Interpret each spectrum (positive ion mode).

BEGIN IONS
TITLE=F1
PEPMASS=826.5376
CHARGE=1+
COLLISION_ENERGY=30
125.000 2
184.073 100 C5H15NO4P+
END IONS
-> Lipid PC 40:10 (C48H76NO8P, [M+H]+); chains and positions are not fixed. Eluted at 6.5 min.

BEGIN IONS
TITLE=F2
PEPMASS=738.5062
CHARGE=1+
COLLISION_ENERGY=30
184.052 3
184.073 100 C5H15NO4P+
184.095 2
END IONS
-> Composition C41H73NO8P+; not identified further. Likely class: Glycerophospholipids. Eluted at 6.5 min.

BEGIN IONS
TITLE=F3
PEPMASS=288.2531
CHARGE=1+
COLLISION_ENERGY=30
88.075 43 C4H10NO+
101.100 17
106.086 100 C4H12NO2+ (loss of C12H22O)
227.201 35 C14H27O2+ (loss of C2H7NO)
288.253 20 C16H34NO3+ precursor
END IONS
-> Lauryl diethanolamide, CCCCCCCCCCCC(=O)N(CCO)CCO or a close isomer (C16H33NO3, [M+H]+). Likely class: Fatty Acyls. Eluted at 6.5 min.
Structure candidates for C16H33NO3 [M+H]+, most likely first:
16% Lauryl diethanolamide, CCCCCCCCCCCC(=O)N(CCO)CCO
84% something else

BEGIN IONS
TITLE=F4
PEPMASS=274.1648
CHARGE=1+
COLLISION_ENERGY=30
90.039 40
113.059 45 C6H9O2+ (loss of C7H15NO3)
145.147 56
176.840 40
193.121 51 C12H17O2+ (loss of CH7NO3)
211.132 75 C12H19O3+ (loss of CH5NO2)
239.127 100 C13H19O4+ (loss of H2O + NH3)
END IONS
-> Composition C13H24NO5+; not identified further. Eluted at 6.5 min.

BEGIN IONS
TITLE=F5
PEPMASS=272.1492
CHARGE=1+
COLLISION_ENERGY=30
111.044 58 C6H7O2+ (loss of C7H15NO3)
167.106 100 C10H15O2+ (loss of C3H7NO3)
255.123 46 C13H19O5+ (loss of NH3)
END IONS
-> C13H22NO5+; most likely C13H18O5 as [M+NH4]+. No structure assigned. Eluted at 6.5 min.

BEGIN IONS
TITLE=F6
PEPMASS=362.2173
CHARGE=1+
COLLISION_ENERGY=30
55.054 16 C4H7+
57.033 16 C3H5O+
59.049 17 C3H7O+
59.060 25
60.081 15
69.070 18 C5H9+
71.049 20 C4H7O+
74.096 33
85.065 21 C5H9O+
88.112 37
95.085 17 C7H11+
97.065 81 C6H9O+
99.044 100 C5H7O2+
99.080 15 C6H11O+
101.059 46 C5H9O2+
104.992 25
109.064 13 C7H9O+
109.101 17 C8H13+
111.080 37 C7H11O+
113.059 55 C6H9O2+
115.075 36 C6H11O2+
121.101 16 C9H13+
123.080 37 C8H11O+
131.070 22 C6H11O3+
137.096 12 C9H13O+
141.091 14 C8H13O2+
157.086 21 C8H13O3+
169.086 19 C9H13O3+ (loss of C8H19NO4)
END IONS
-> Composition C17H32NO7+; not identified further. Eluted at 6.5 min.

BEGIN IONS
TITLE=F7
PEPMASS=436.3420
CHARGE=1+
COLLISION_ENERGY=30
149.023 100 C8H5O3+
167.034 19 C8H7O4+
176.914 14
263.722 13
END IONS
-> Composition C26H46NO4+; not identified further. Likely class: Benzene and substituted derivatives. Eluted at 6.5 min.
Structure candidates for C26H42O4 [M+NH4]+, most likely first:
18% Dinonyl phthalate, CCCCCCCCCOC(=O)c1ccccc1C(=O)OCCCCCCCCC
6% 2-octadecoxycarbonylbenzoic acid, CCCCCCCCCCCCCCCCCCOC(=O)c1ccccc1C(=O)O
5% Octyl decyl phthalate, CCCCCCCCCCOC(=O)c1ccccc1C(=O)OCCCCCCCC
4% bis(2-ethylheptyl) benzene-1,2-dicarboxylate, CCCCCC(CC)COC(=O)c1ccccc1C(=O)OCC(CC)CCCCC
67% something else

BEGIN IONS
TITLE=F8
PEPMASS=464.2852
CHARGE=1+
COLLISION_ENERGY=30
69.070 55 C5H9+
78.026 54
88.112 100 C5H14N+
95.913 55
99.043 55 C5H7O2+
102.127 57 C6H16N+
113.059 58 C6H9O2+
259.774 65
350.428 58
END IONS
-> Composition C22H42NO9+; not identified further. Another ion of the same compound would help confirm this. Eluted at 6.5 min.

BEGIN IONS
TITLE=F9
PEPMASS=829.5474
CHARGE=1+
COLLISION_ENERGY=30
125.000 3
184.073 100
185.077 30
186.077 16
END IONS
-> No confident match or formula. Eluted at 6.5 min.

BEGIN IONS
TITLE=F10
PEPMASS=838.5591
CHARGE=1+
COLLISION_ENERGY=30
125.000 2
184.073 100 C5H15NO4P+
185.075 2
655.485 2
END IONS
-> Composition C46H81NO10P+; not identified further. Likely class: Glycerophospholipids. Eluted at 6.5 min.

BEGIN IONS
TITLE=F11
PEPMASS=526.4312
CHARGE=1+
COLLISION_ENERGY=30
89.060 100
133.086 88
141.988 23
154.140 22
166.026 21
177.112 39
327.201 35 C14H31O8+ (loss of C13H29N)
END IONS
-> C27H60NO8+; most likely C27H56O8 as [M+NH4]+. No structure assigned. Likely class: Organooxygen compounds. Eluted at 6.5 min.
Structure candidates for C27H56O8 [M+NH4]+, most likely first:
19% CCCCCCCCCCCCCOCCOCCOCCOCCOCCOCCOCCO
10% CCCCCCCCCCCC(C)OCCOCCOCCOCCOCCOCCOCCO (in silico)
71% something else

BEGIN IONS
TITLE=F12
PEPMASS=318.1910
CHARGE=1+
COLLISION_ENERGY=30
55.054 11 C4H7+
57.033 9 C3H5O+
59.049 10 C3H7O+
69.070 15 C5H9+
74.096 8
88.112 13
95.049 9 C6H7O+
95.085 22 C7H11+
97.065 83 C6H9O+
99.044 100 C5H7O2+
99.080 12 C6H11O+
101.059 61 C5H9O2+
109.065 19 C7H9O+
109.101 18 C8H13+
111.044 10 C6H7O2+
111.080 15 C7H11O+
113.059 49 C6H9O2+
115.075 59 C6H11O2+
121.101 12 C9H13+ (loss of C6H15NO6)
123.080 30 C8H11O+ (loss of C7H17NO5)
125.059 12 C7H9O2+ (loss of C8H19NO4)
127.075 8 C7H11O2+ (loss of C8H17NO4)
137.096 20 C9H13O+ (loss of C6H15NO5)
141.091 9 C8H13O2+ (loss of C7H15NO4)
157.086 44 C8H13O3+ (loss of C7H15NO3)
165.091 10 C10H13O2+ (loss of C5H15NO4)
169.086 16 C9H13O3+ (loss of C6H15NO3)
225.112 8 C12H17O4+ (loss of C3H11NO2)
END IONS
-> Composition C15H28NO6+; not identified further. Eluted at 6.5 min.

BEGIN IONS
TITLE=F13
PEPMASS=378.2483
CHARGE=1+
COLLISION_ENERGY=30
57.034 69 C3H5O+
85.065 54 C5H9O+
99.044 80 C5H7O2+
113.060 100 C6H9O2+
115.076 53 C6H11O2+
END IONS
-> Composition C18H36NO7+; not identified further. Eluted at 6.5 min.

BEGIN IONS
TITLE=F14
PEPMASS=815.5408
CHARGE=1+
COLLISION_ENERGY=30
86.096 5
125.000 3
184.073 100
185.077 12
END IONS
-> No annotation. Eluted at 6.5 min.

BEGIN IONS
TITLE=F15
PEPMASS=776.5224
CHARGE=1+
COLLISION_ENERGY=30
86.096 4
125.000 2
184.073 100 C5H15NO4P+
END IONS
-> Level 3: PC 36:7 | C44H74NO8P | [M+H]+. Eluted at 6.6 min.

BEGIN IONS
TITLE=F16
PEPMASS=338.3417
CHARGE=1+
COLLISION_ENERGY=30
83.085 30 C6H11+
88.941 22
95.086 30 C7H11+
338.342 100 C22H44NO+ precursor
END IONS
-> Composition C22H44NO+; not identified further. Eluted at 6.6 min.

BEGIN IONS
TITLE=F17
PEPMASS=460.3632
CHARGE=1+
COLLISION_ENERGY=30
57.033 5 C3H5O+
57.070 5 C4H9+
59.060 2
71.085 5 C5H11+
81.070 3
83.085 3
85.101 4
88.112 5
95.085 5 C7H11+
97.101 3
102.128 3
109.101 4 C8H13+
111.116 2
117.054 4
119.085 3
123.117 3
159.065 100 C7H11O4+
267.268 6 C18H35O+ (loss of C7H15NO5)
383.315 67 C23H43O4+ (loss of C2H7NO2)
384.320 3
END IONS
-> Composition C25H50NO6+; not identified further. Likely class: Glycerolipids. Eluted at 6.6 min.

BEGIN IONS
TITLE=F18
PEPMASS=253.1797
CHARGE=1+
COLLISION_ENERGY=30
71.007 86
109.102 100 C8H13+ (loss of C7H12O3)
115.076 90 C6H11O2+ (loss of C9H14O)
151.860 89
END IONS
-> Composition C15H25O3+; not identified further. Eluted at 6.6 min.

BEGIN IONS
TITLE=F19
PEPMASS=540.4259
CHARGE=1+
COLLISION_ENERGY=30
81.070 3
102.091 4 C5H12NO+
123.117 24 C9H15+
283.263 15 C18H35O2+
300.290 3
340.321 100 C21H42NO2+
341.325 5
366.337 4
540.426 39 C31H58NO6+ precursor
END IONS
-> Composition C31H58NO6+; not identified further. Likely class: Fatty Acyls. Eluted at 6.6 min.

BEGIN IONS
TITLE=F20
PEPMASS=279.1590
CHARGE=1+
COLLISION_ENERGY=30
63.936 2
71.038 3
138.026 2
149.023 100 C8H5O3+ (loss of C8H18O)
173.100 3
END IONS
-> Composition C16H23O4+; not identified further. Likely class: Benzene and substituted derivatives. Eluted at 6.6 min.
Structure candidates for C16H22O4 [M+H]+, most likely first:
26% Dibutyl phthalate, CCCCOC(=O)c1ccccc1C(=O)OCCCC
7% Diisobutyl phthalate, CC(C)COC(=O)c1ccccc1C(=O)OCC(C)C
5% Octyl hydrogen phthalate, CCCCCCCCOC(=O)c1ccccc1C(=O)O
62% something else

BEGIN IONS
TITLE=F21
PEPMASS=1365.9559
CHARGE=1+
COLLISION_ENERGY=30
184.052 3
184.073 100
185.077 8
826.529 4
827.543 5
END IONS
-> Not annotated. Eluted at 6.6 min.

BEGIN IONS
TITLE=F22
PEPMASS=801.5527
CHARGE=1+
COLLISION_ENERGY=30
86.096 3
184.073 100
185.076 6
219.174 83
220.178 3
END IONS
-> No annotation. Eluted at 6.6 min.

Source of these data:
Species: Caenorhabditis elegans
Mass spectrometer: Thermo Orbitrap ID-X Tribrid
Study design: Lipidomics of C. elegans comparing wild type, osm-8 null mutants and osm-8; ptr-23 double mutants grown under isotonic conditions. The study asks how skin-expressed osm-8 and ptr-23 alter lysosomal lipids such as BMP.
Time: day 1 adult
Genotype: osm-8(dr170) mutant
Medium: NGM plates with OP50, 51 mM NaCl
Method: positive mode lipidomics, C18
Material: whole worms (day 1 adults)
Dataset: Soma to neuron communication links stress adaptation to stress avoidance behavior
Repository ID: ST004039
